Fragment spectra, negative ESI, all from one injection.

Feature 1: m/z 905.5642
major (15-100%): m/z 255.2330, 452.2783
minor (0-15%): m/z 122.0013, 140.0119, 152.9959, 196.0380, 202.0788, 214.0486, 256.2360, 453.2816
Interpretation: Ion formula C42H87N2O14P2-; adduct and structure open. Likely class: Glycerophospholipids. (p = 0.95).
Peak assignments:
m/z 140.0119 C2H7NO4P-
m/z 196.0380 C5H11NO5P-
m/z 255.2330 C16H31O2-
m/z 452.2783 C21H43NO7P-

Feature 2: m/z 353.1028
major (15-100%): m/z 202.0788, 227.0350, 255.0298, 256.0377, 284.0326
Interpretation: Likely formula C20H18O6 ([M-H]-, ion C20H17O6-). (p = 0.99).
Peak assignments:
m/z 227.0350 C13H7O4-
m/z 256.0377 C14H8O5-•
m/z 284.0326 C15H8O6-•

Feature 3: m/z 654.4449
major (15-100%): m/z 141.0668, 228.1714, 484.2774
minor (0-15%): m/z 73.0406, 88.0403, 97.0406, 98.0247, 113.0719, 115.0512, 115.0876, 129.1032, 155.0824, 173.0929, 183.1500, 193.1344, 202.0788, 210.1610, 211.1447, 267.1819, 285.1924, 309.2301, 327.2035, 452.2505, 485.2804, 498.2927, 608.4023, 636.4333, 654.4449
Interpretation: Ion formula C33H60N5O8-; adduct and structure open. (p = 0.97).
Peak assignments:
m/z 73.0406 C2H5N2O-
m/z 98.0247 C4H4NO2-
m/z 113.0719 C5H9N2O-
m/z 115.0512 C4H7N2O2-
m/z 115.0876 C5H11N2O-
m/z 129.1032 C6H13N2O-
m/z 141.0668 C6H9N2O2-
m/z 193.1344 C11H17N2O-
m/z 210.1610 C11H20N3O-
m/z 211.1447 C11H19N2O2-
m/z 228.1714 C11H22N3O2-
m/z 484.2774 C22H38N5O7-
m/z 498.2927 C23H40N5O7-
m/z 608.4023 C31H54N5O7- (C2H6O lost)
m/z 654.4449 C33H60N5O8- precursor

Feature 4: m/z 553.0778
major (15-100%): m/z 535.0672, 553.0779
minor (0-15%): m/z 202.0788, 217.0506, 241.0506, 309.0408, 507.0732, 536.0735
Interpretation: Ion formula C30H17O11-; adduct and structure open. (p = 1.00).
Peak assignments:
m/z 241.0506 C14H9O4-
m/z 309.0408 C17H9O6-
m/z 507.0732 C29H15O9- (CH2O2 lost)
m/z 553.0779 C30H17O11- precursor

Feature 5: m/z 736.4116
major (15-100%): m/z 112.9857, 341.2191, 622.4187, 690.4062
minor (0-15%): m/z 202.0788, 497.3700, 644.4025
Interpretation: Ion formula C34H59N5NaO11-; adduct and structure open. Another ion of the same compound would help confirm this. (p = 0.95).
Peak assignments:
m/z 112.9857 C2H2NaO4-
m/z 341.2191 C16H29N4O4-
m/z 622.4187 C32H56N5O7-
m/z 690.4062 C33H57N5NaO9- (CH2O2 lost)

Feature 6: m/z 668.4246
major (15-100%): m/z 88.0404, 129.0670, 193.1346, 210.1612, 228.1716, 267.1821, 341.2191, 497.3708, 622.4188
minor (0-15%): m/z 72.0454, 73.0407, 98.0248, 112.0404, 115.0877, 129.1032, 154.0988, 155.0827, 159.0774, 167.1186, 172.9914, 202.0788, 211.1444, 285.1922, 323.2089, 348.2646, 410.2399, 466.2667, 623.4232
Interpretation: Ion formula C33H58N5O9-; adduct and structure open. (p = 0.99).
Peak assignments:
m/z 72.0454 C3H6NO-
m/z 73.0407 C2H5N2O-
m/z 88.0404 C3H6NO2-
m/z 98.0248 C4H4NO2-
m/z 112.0404 C5H6NO2-
m/z 115.0877 C5H11N2O-
m/z 129.0670 C5H9N2O2-
m/z 129.1032 C6H13N2O-
m/z 154.0988 C7H12N3O-
m/z 155.0827 C7H11N2O2-
m/z 159.0774 C6H11N2O3-
m/z 167.1186 C9H15N2O-
m/z 193.1346 C11H17N2O-
m/z 210.1612 C11H20N3O-
m/z 211.1444 C11H19N2O2-
m/z 228.1716 C11H22N3O2-
m/z 323.2089 C16H27N4O3-
m/z 466.2667 C22H36N5O6-
m/z 622.4188 C32H56N5O7- (CH2O2 lost)

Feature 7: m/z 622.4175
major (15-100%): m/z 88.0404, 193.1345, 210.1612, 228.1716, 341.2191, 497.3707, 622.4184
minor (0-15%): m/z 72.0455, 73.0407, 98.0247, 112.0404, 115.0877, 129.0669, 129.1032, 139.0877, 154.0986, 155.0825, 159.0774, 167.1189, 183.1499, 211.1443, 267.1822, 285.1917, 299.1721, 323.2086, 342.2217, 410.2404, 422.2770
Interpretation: Likely formula C32H57N5O7 ([M-H]-, ion C32H56N5O7-). (p = 0.95).
Peak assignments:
m/z 72.0455 C3H6NO-
m/z 73.0407 C2H5N2O-
m/z 88.0404 C3H6NO2-
m/z 115.0877 C5H11N2O-
m/z 129.0669 C5H9N2O2-
m/z 129.1032 C6H13N2O-
m/z 193.1345 C11H17N2O-
m/z 210.1612 C11H20N3O-
m/z 228.1716 C11H22N3O2-
m/z 323.2086 C16H27N4O3-
m/z 341.2191 C16H29N4O4-
m/z 410.2404 C19H32N5O5-
m/z 497.3707 C26H49N4O5-
m/z 622.4184 C32H56N5O7- precursor

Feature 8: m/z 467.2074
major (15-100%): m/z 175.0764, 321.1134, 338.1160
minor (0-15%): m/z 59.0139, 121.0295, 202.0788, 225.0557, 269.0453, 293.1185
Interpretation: Likely formula C27H32O7 ([M-H]-, ion C27H31O7-). (p = 0.94).
Peak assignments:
m/z 59.0139 C2H3O2-
m/z 121.0295 C7H5O2-
m/z 175.0764 C11H11O2-
m/z 225.0557 C14H9O3-
m/z 269.0453 C15H9O5-
m/z 293.1185 C19H17O3-
m/z 321.1134 C20H17O4-
m/z 338.1160 C20H18O5-•
Structure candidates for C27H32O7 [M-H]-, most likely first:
CC(=O)OCc1c(OCC=C(C)C)c(C)cc(O)c1C(=O)c1c(O)ccc(CC=C(C)C)c1O (in silico): 14%
none of these: 86%

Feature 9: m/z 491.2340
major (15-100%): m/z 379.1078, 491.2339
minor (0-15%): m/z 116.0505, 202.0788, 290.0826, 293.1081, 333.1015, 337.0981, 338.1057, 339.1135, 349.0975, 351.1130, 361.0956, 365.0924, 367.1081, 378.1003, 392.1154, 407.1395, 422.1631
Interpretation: Ion formula C32H31N2O3-; adduct and structure open. (p = 0.98).
Peak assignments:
m/z 116.0505 C8H6N-
m/z 290.0826 C18H12NO3-
m/z 293.1081 C21H13N2-
m/z 337.0981 C22H13N2O2-
m/z 339.1135 C22H15N2O2-
m/z 349.0975 C23H13N2O2-
m/z 351.1130 C23H15N2O2-
m/z 365.0924 C23H13N2O3-
m/z 367.1081 C23H15N2O3-
m/z 378.1003 C24H14N2O3-•
m/z 379.1078 C24H15N2O3-
m/z 407.1395 C26H19N2O3- (C6H12 lost)
m/z 422.1631 C27H22N2O3-•
m/z 491.2339 C32H31N2O3- precursor

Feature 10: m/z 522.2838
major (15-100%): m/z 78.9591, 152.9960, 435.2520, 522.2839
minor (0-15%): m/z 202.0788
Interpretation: Lipid LPS 18:1 (C24H46NO9P, [M-H]-); chains and positions are not fixed. (p = 0.92).
Peak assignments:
m/z 78.9591 O3P-
m/z 152.9960 C3H6O5P-
m/z 435.2520 C21H40O7P- (C3H5NO2 lost)
m/z 522.2839 C24H45NO9P- precursor

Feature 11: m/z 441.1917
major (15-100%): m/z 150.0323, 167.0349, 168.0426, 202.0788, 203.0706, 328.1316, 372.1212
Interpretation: Ion formula C25H29O7-; adduct and structure open. (p = 0.99).
Peak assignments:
m/z 150.0323 C8H6O3-•
m/z 167.0349 C8H7O4-
m/z 168.0426 C8H8O4-•
m/z 203.0706 C12H11O3-
m/z 328.1316 C19H20O5-•
m/z 372.1212 C20H20O7-•

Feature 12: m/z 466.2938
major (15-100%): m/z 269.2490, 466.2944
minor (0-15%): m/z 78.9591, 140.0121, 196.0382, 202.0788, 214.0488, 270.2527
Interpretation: LPE 17:0, C22H46NO7P, [M-H]-; lysophosphatidylethanolamine by its class-specific fragments.
Peak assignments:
m/z 196.0382 C5H11NO5P-
m/z 269.2490 C17H33O2-
m/z 466.2944 C22H45NO7P- precursor

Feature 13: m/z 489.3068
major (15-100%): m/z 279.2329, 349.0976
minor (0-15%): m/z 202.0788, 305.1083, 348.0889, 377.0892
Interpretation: Ion formula C25H45O9-; adduct and structure open. (p = 1.00).
Peak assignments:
m/z 279.2329 C18H31O2-

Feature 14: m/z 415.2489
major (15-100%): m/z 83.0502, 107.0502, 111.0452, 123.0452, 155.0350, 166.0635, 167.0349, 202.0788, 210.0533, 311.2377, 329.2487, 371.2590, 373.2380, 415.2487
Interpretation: Likely formula C25H36O5 ([M-H]-, ion C25H35O5-). (p = 0.98).
Peak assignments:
m/z 83.0502 C5H7O-
m/z 107.0502 C7H7O-
m/z 111.0452 C6H7O2-
m/z 123.0452 C7H7O2-
m/z 155.0350 C7H7O4-
m/z 166.0635 C9H10O3-•
m/z 167.0349 C8H7O4-
m/z 210.0533 C10H10O5-•
m/z 311.2377 C22H31O-
m/z 329.2487 C22H33O2- (C3H2O3 lost)
m/z 371.2590 C24H35O3- (CO2 lost)
m/z 373.2380 C23H33O4- (C2H2O lost)
m/z 415.2487 C25H35O5- precursor

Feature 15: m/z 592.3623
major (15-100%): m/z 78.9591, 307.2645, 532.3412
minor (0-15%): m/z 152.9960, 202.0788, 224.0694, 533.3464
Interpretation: Level 3: LPC 20:2 | C28H54NO7P | [M+HCOO]-. Double-bond position and branching are not determined.
Peak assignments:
m/z 78.9591 O3P-
m/z 152.9960 C3H6O5P-
m/z 224.0694 C7H15NO5P-
m/z 307.2645 C20H35O2-
m/z 532.3412 C27H51NO7P- (C2H4O2 lost)

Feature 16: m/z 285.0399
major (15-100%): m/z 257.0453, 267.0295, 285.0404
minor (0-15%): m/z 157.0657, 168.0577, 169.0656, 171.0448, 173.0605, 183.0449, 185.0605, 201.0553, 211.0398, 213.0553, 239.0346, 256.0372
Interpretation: Ion formula C15H9O6-; adduct and structure open. (p = 0.98).
Peak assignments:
m/z 168.0577 C12H8O-•
m/z 169.0656 C12H9O-
m/z 171.0448 C11H7O2-
m/z 183.0449 C12H7O2-
m/z 185.0605 C12H9O2- (C3O4 lost)
m/z 201.0553 C12H9O3- (C3O3 lost)
m/z 211.0398 C13H7O3- (C2H2O3 lost)
m/z 213.0553 C13H9O3- (C2O3 lost)
m/z 256.0372 C14H8O5-•
m/z 257.0453 C14H9O5- (CO lost)
m/z 285.0404 C15H9O6- precursor

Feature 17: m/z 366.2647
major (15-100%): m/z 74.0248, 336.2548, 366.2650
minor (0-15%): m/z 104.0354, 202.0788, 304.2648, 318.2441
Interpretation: Ion formula C21H36NO4-; adduct and structure open. Likely class: Carboxylic acids and derivatives. (p = 1.00).
Peak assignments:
m/z 74.0248 C2H4NO2-
m/z 104.0354 C3H6NO3-
m/z 304.2648 C20H34NO- (CH2O3 lost)
m/z 318.2441 C20H32NO2- (CH4O2 lost)
m/z 336.2548 C20H34NO3- (CH2O lost)
m/z 366.2650 C21H36NO4- precursor

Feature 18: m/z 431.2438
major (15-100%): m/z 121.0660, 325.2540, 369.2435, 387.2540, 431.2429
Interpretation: Likely formula C25H36O6 ([M-H]-, ion C25H35O6-). (p = 0.95).
Peak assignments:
m/z 121.0660 C8H9O-
m/z 325.2540 C23H33O-
m/z 369.2435 C24H33O3- (CH2O3 lost)
m/z 387.2540 C24H35O4- (CO2 lost)
m/z 431.2429 C25H35O6- precursor

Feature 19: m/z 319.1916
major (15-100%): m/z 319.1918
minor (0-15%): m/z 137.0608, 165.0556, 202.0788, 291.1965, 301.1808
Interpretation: Ion formula C19H27O4-; adduct and structure open. (p = 1.00).
Peak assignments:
m/z 137.0608 C8H9O2-
m/z 165.0556 C9H9O3-
m/z 291.1965 C18H27O3- (CO lost)
m/z 301.1808 C19H25O3- (H2O lost)
m/z 319.1918 C19H27O4- precursor

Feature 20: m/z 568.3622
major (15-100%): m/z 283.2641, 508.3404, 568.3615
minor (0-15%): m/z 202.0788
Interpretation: Ion formula C27H55NO9P-; adduct and structure open. (p = 1.00).
Peak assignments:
m/z 283.2641 C18H35O2-
m/z 508.3404 C25H51NO7P- (C2H4O2 lost)
m/z 568.3615 C27H55NO9P- precursor

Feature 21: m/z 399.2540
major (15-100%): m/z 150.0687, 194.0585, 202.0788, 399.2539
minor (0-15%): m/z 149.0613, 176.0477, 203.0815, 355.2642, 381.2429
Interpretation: Ion formula C25H35O4-; adduct and structure open. (p = 0.99).
Peak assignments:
m/z 150.0687 C9H10O2-•
m/z 194.0585 C10H10O4-•
m/z 355.2642 C24H35O2- (CO2 lost)
m/z 399.2539 C25H35O4- precursor

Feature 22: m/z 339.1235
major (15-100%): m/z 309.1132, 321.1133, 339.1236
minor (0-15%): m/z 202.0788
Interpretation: Likely formula C20H20O5 ([M-H]-, ion C20H19O5-). (p = 0.94).
Peak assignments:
m/z 309.1132 C19H17O4- (CH2O lost)
m/z 321.1133 C20H17O4- (H2O lost)
m/z 339.1236 C20H19O5- precursor
